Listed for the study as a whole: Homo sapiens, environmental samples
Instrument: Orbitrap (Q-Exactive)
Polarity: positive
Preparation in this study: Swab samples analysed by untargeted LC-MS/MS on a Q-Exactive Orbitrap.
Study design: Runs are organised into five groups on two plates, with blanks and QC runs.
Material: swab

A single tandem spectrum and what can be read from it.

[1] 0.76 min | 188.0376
WEAK [up to 20%]: 78.0344 81.0704 86.0970 97.0481 129.0309 132.1020 141.0909 142.1228 142.9994 143.1176 188.0379 [C7H10NO3S+ precursor] | STRONG [over 20%]: 96.0448 [C5H6NO+ loss of C2H4O2S] 141.9958 [C5H4NO2S+ loss of C2H6O]
Interpretation: C7H10NO3S+; most likely C7H9NO3S as [M+H]+. No structure assigned. (p = 0.94)
